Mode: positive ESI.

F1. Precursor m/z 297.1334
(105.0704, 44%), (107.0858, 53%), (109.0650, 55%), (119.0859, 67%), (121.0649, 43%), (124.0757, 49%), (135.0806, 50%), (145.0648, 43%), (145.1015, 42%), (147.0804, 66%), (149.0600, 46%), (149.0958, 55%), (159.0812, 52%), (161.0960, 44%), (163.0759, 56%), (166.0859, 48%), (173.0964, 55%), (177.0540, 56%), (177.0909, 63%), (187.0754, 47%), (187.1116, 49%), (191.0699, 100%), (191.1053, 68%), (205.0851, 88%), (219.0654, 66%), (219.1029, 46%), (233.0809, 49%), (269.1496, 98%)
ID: Ion formula C15H21O6+; adduct and structure open. (p = 0.94). It comes off at 3.2 min.
Annotated peaks: 105.0704 = C8H9+; 107.0858 = C8H11+; 109.0650 = C7H9O+; 119.0859 = C9H11+; 121.0649 = C8H9O+; 135.0806 = C9H11O+; 145.0648 = C10H9O+; 145.1015 = C11H13+; 147.0804 = C10H11O+; 149.0600 = C9H9O2+; 149.0958 = C10H13O+; 159.0812 = C11H11O+; 161.0960 = C11H13O+; 163.0759 = C10H11O2+; 173.0964 = C12H13O+; 177.0909 = C11H13O2+; 187.0754 = C12H11O2+; 187.1116 = C13H15O+; 191.0699 = C11H11O3+; 219.0654 = C12H11O4+; 219.1029 = C13H15O3+; 233.0809 = C13H13O4+
Ranked candidates for C15H20O6 [M+H]+: Cyclocalopin A, CC1=CCC2(C(O)C1=O)C1C(C)COC(=O)C1OC2(C)O: 0.20; something else: 0.80

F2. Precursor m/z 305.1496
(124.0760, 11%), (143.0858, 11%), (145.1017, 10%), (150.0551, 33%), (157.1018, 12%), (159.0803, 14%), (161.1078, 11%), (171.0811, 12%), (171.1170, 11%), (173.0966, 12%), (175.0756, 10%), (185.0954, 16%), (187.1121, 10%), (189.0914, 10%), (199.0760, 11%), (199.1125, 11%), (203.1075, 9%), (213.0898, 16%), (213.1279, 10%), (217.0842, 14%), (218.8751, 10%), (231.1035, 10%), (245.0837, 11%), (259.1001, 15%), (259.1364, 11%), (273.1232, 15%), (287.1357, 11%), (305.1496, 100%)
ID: Ion formula C16H21N2O4+; adduct and structure open. Another ion of the same compound would help confirm this. (p = 0.98). It comes off at 3.2 min.
Annotated peaks: 124.0760 = C7H10NO+; 143.0858 = C11H11+; 145.1017 = C11H13+; 150.0551 = C8H8NO2+; 157.1018 = C12H13+; 159.0803 = C11H11O+; 161.1078 = C10H13N2+; 171.0811 = C12H11O+; 171.1170 = C13H15+; 173.0966 = C12H13O+; 175.0756 = C11H11O2+; 187.1121 = C13H15O+; 189.0914 = C12H13O2+; 199.0760 = C13H11O2+; 199.1125 = C14H15O+; 203.1075 = C13H15O2+; 213.1279 = C15H17O+; 273.1232 = C15H17N2O3+; 305.1496 = precursor

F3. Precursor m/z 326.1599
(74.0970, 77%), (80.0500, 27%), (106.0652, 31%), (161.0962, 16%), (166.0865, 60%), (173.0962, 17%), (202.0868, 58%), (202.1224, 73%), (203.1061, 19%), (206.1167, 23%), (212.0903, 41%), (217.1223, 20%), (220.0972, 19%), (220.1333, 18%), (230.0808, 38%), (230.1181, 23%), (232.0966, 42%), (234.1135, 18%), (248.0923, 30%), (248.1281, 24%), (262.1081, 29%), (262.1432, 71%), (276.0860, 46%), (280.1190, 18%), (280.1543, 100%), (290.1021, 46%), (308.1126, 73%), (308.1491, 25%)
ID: Likely formula C16H23NO6 ([M+H]+, ion C16H24NO6+). (p = 0.98). It comes off at 3.2 min.
Annotated peaks: 74.0970 = C4H12N+; 80.0500 = C5H6N+; 106.0652 = C7H8N+; 161.0962 = C11H13O+; 166.0865 = C9H12NO2+; 173.0962 = C12H13O+; 202.1224 = C13H16NO+; 217.1223 = C14H17O2+; 220.0972 = C12H14NO3+; 220.1333 = C13H18NO2+; 230.0808 = C13H12NO3+; 230.1181 = C14H16NO2+; 232.0966 = C13H14NO3+; 234.1135 = C13H16NO3+; 248.0923 = C13H14NO4+; 248.1281 = C14H18NO3+; 262.1081 = C14H16NO4+; 280.1190 = C14H18NO5+; 280.1543 = C15H22NO4+; 308.1491 = C16H22NO5+

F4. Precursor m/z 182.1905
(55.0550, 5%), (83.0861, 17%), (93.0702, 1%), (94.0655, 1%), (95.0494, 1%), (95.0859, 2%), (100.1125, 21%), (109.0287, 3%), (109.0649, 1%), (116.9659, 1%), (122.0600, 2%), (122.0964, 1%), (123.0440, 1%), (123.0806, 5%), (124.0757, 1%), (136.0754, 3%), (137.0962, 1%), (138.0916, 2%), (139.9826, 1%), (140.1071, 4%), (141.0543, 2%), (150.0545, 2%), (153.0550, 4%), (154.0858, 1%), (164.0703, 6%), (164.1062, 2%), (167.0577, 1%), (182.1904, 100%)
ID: Ion formula C12H24N+; adduct and structure open. (p = 1.00). It comes off at 3.3 min.
Annotated peaks: 55.0550 = C4H7+; 83.0861 = C6H11+; 93.0702 = C7H9+; 95.0859 = C7H11+; 100.1125 = C6H14N+; 182.1904 = precursor

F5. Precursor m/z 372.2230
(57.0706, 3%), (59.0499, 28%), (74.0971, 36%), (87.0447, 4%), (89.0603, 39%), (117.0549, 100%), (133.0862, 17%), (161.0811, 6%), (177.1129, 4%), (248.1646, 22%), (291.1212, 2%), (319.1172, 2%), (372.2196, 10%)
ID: Ion formula C15H34NO9+; adduct and structure open. (p = 0.99). It comes off at 3.3 min.
Annotated peaks: 59.0499 = C3H7O+; 89.0603 = C4H9O2+; 117.0549 = C5H9O3+; 133.0862 = C6H13O3+; 161.0811 = C7H13O4+; 372.2196 = precursor

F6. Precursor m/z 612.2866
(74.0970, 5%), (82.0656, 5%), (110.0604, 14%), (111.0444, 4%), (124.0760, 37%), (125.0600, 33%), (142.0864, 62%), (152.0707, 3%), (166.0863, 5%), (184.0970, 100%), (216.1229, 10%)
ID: Best ion formula, uncertain: C26H46NO15+. (p = 0.78). It comes off at 3.3 min.
Annotated peaks: 74.0970 = C4H12N+; 82.0656 = C5H8N+; 110.0604 = C6H8NO+; 124.0760 = C7H10NO+; 125.0600 = C7H9O2+; 142.0864 = C7H12NO2+; 166.0863 = C9H12NO2+; 184.0970 = C9H14NO3+; 216.1229 = C10H18NO4+

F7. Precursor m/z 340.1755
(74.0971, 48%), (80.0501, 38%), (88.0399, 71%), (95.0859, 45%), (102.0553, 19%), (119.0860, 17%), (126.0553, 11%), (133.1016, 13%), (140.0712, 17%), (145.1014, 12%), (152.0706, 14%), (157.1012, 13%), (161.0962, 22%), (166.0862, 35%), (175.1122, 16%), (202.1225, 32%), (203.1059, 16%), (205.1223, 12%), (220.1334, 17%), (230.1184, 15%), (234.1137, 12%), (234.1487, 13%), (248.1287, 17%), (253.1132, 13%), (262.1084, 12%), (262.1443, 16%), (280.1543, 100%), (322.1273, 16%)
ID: No annotation. It comes off at 3.3 min.

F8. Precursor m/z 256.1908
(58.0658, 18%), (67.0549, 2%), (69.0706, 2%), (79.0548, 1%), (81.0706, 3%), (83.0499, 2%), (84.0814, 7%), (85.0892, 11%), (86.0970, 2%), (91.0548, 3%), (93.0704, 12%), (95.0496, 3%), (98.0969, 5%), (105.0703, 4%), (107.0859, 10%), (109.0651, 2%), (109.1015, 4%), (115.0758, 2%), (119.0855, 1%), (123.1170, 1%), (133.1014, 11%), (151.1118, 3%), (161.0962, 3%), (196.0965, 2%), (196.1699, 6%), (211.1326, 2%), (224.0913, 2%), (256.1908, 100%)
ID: Ion formula C14H26NO3+; adduct and structure open. (p = 0.99). It comes off at 3.3 min.
Annotated peaks: 58.0658 = C3H8N+; 67.0549 = C5H7+; 69.0706 = C5H9+; 79.0548 = C6H7+; 81.0706 = C6H9+; 83.0499 = C5H7O+; 84.0814 = C5H10N+; 86.0970 = C5H12N+; 91.0548 = C7H7+; 93.0704 = C7H9+; 95.0496 = C6H7O+; 98.0969 = C6H12N+; 105.0703 = C8H9+; 107.0859 = C8H11+; 109.0651 = C7H9O+; 109.1015 = C8H13+; 115.0758 = C6H11O2+; 119.0855 = C9H11+; 123.1170 = C9H15+; 133.1014 = C10H13+; 151.1118 = C10H15O+; 161.0962 = C11H13O+; 196.1699 = C12H22NO+; 211.1326 = C12H19O3+; 256.1908 = precursor

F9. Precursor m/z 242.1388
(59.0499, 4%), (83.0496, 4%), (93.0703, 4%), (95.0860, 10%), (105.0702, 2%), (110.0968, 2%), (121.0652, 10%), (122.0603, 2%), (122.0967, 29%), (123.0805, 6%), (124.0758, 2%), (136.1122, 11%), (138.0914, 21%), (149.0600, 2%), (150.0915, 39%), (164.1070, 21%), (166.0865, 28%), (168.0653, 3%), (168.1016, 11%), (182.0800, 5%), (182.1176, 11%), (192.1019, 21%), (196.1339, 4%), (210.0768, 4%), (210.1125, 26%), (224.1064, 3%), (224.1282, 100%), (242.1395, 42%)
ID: Likely formula C12H19NO4 ([M+H]+, ion C12H20NO4+). (p = 0.91). It comes off at 3.3 min.
Annotated peaks: 95.0860 = C7H11+; 121.0652 = C8H9O+; 122.0967 = C8H12N+; 123.0805 = C8H11O+; 136.1122 = C9H14N+; 138.0914 = C8H12NO+; 150.0915 = C9H12NO+; 164.1070 = C10H14NO+; 166.0865 = C9H12NO2+; 168.1016 = C9H14NO2+; 182.1176 = C10H16NO2+; 192.1019 = C11H14NO2+; 196.1339 = C11H18NO2+; 210.1125 = C11H16NO3+; 224.1282 = C12H18NO3+; 242.1395 = precursor

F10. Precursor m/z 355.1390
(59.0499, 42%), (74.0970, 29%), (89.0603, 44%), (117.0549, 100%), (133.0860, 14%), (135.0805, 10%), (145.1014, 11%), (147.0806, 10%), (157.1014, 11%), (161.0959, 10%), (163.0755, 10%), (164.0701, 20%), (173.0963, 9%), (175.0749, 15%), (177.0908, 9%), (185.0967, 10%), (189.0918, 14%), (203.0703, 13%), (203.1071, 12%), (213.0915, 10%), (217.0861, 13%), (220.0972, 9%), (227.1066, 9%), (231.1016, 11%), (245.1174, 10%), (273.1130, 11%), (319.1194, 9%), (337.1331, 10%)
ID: Likely formula C17H22O8 ([M+H]+, ion C17H23O8+). (p = 0.95). It comes off at 3.3 min.
Annotated peaks: 59.0499 = C3H7O+; 89.0603 = C4H9O2+; 117.0549 = C5H9O3+; 133.0860 = C6H13O3+; 135.0805 = C9H11O+; 145.1014 = C11H13+; 147.0806 = C10H11O+; 157.1014 = C12H13+; 161.0959 = C11H13O+; 163.0755 = C10H11O2+; 173.0963 = C12H13O+; 175.0749 = C11H11O2+; 177.0908 = C11H13O2+; 185.0967 = C13H13O+; 189.0918 = C12H13O2+; 203.0703 = C12H11O3+; 203.1071 = C13H15O2+; 213.0915 = C14H13O2+; 217.0861 = C13H13O3+; 227.1066 = C15H15O2+; 231.1016 = C14H15O3+; 245.1174 = C15H17O3+; 273.1130 = C16H17O4+

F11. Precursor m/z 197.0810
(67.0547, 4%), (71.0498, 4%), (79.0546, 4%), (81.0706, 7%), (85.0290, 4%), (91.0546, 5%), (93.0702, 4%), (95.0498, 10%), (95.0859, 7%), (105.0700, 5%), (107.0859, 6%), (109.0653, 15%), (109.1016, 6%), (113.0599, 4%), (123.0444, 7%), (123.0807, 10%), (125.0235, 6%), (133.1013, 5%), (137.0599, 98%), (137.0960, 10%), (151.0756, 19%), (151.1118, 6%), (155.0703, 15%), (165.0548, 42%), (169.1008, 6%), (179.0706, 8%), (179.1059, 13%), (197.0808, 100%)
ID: Ion formula C10H13O4+; adduct and structure open. (p = 1.00). It comes off at 3.3 min.
Annotated peaks: 67.0547 = C5H7+; 81.0706 = C6H9+; 85.0290 = C4H5O2+; 91.0546 = C7H7+; 93.0702 = C7H9+; 95.0498 = C6H7O+; 95.0859 = C7H11+; 105.0700 = C8H9+; 107.0859 = C8H11+; 109.0653 = C7H9O+; 109.1016 = C8H13+; 113.0599 = C6H9O2+; 123.0444 = C7H7O2+; 123.0807 = C8H11O+; 125.0235 = C6H5O3+; 137.0599 = C8H9O2+; 151.0756 = C9H11O2+; 155.0703 = C8H11O3+; 165.0548 = C9H9O3+; 179.0706 = C10H11O3+; 197.0808 = precursor

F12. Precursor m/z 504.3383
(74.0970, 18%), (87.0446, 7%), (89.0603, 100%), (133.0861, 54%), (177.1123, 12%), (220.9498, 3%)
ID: Likely formula C22H46O11 ([M+NH4]+, ion C22H50NO11+). Likely class: Organooxygen compounds. (p = 0.94). It comes off at 3.3 min.
Annotated peaks: 87.0446 = C4H7O2+; 89.0603 = C4H9O2+; 133.0861 = C6H13O3+; 177.1123 = C8H17O4+
Ranked candidates for C22H46O11 [M+NH4]+: CCOCCOCCOCCOCCOCCOCCOCCOCCOCCOCCO: 0.50; CCC(O)COCCOCCOCCOCCOCCOCCOCCOCCOCCO: 0.04; something else: 0.46

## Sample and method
Source given for the study: environmental samples
Acquired on: Q Exactive HF
Preparation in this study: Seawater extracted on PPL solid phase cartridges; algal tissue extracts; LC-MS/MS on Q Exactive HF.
Run details: material: seawater dissolved organic matter; extract: PPL solid phase extraction; setting: kelp forest site 1; water position: Benthos
Project: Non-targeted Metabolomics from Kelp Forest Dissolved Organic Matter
